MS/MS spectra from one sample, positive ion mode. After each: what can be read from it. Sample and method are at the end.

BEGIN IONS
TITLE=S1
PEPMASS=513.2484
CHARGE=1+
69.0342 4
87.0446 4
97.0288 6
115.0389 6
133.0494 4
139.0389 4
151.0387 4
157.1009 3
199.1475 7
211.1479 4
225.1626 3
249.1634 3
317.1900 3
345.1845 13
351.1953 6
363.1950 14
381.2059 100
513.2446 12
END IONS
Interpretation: Composition C29H37O8+; not identified further. Likely class: Steroids and steroid derivatives. Retention time: 381 s.
Fragment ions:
87.0446 C4H7O2+
97.0288 C5H5O2+
115.0389 C5H7O3+
133.0494 C5H9O4+
139.0389 C7H7O3+
151.0387 C8H7O3+
199.1475 C15H19+
211.1479 C16H19+
345.1845 C24H25O2+
351.1953 C23H27O3+
363.1950 C24H27O3+
381.2059 C24H29O4+
513.2446 C29H37O8+ (precursor)

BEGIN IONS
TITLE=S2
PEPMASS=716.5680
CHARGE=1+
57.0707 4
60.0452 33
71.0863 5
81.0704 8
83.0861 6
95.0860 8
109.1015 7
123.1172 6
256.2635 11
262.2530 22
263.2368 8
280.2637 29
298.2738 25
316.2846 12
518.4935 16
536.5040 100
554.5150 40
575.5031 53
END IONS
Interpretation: C40H78NO9+; most likely C40H77NO9 as [M+H]+. No structure assigned. Retention time: 503 s.
Fragment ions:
57.0707 C4H9+
60.0452 C2H6NO+
71.0863 C5H11+
81.0704 C6H9+
83.0861 C6H11+
95.0860 C7H11+
109.1015 C8H13+
123.1172 C9H15+
256.2635 C16H34NO+
262.2530 C18H32N+
263.2368 C18H31O+
280.2637 C18H34NO+
298.2738 C18H36NO2+
316.2846 C18H38NO3+
518.4935 C34H64NO2+
536.5040 C34H66NO3+
554.5150 C34H68NO4+
575.5031 C37H67O4+

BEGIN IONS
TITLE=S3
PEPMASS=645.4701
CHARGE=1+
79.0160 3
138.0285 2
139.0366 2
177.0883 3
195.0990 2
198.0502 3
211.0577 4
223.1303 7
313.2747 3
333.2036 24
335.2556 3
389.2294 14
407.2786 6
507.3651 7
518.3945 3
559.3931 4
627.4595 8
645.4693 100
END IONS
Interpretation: C37H66NaO7+; most likely C37H66O7 as [M+Na]+. No structure assigned. Retention time: 501 s.
Fragment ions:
79.0160 C3H4NaO+
139.0366 C5H8NaO3+
177.0883 C9H14NaO2+
195.0990 C9H16NaO3+
211.0577 C8H12NaO5+
223.1303 C11H20NaO3+
313.2747 C19H37O3+
333.2036 C18H30NaO4+
335.2556 C19H36NaO3+
389.2294 C21H34NaO5+
507.3651 C28H52NaO6+
627.4595 C37H64NaO6+ loss of H2O
645.4693 C37H66NaO7+ (precursor)

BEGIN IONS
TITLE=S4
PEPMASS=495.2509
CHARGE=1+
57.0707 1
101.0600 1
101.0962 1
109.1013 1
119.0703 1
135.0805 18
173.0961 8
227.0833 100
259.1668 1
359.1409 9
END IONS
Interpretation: C27H40ClO6+; most likely C27H39ClO6 as [M+H]+. No structure assigned. Retention time: 479 s.
Structure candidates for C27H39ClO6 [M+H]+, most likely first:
0.22 CCCCOCCOCC(O)COc1ccc(C(C)(C)c2ccc(OCC(O)CCl)cc2)cc1 (in silico)
0.78 something else
Fragment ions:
135.0805 C9H11O+
173.0961 C12H13O+
227.0833 C12H16ClO2+

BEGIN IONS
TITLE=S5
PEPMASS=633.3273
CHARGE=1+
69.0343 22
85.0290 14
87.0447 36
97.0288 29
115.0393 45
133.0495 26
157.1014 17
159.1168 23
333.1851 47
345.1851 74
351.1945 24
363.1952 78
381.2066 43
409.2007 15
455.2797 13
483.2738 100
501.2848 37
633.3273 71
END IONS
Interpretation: Composition C34H49O11+; not identified further. Likely class: Steroids and steroid derivatives. Retention time: 405 s.
Fragment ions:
69.0343 C4H5O+
85.0290 C4H5O2+
87.0447 C4H7O2+
97.0288 C5H5O2+
115.0393 C5H7O3+
133.0495 C5H9O4+
157.1014 C12H13+
159.1168 C12H15+
333.1851 C23H25O2+
345.1851 C24H25O2+
351.1945 C23H27O3+
363.1952 C24H27O3+
381.2066 C24H29O4+
409.2007 C25H29O5+
455.2797 C28H39O5+
483.2738 C29H39O6+
501.2848 C29H41O7+
633.3273 C34H49O11+ (precursor)

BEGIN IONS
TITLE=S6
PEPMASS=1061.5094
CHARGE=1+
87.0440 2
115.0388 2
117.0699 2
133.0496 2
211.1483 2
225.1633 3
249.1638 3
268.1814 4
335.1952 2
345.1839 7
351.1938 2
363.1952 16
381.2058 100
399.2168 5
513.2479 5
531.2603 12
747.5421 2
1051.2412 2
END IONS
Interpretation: Composition C58H77O18+; not identified further. Likely class: Steroids and steroid derivatives. Retention time: 381 s.
Fragment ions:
345.1839 C24H25O2+
363.1952 C24H27O3+
381.2058 C24H29O4+
399.2168 C24H31O5+
513.2479 C29H37O8+

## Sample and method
Source: Gaultheria procumbens
Acquired on: Orbitrap Fusion
Sample: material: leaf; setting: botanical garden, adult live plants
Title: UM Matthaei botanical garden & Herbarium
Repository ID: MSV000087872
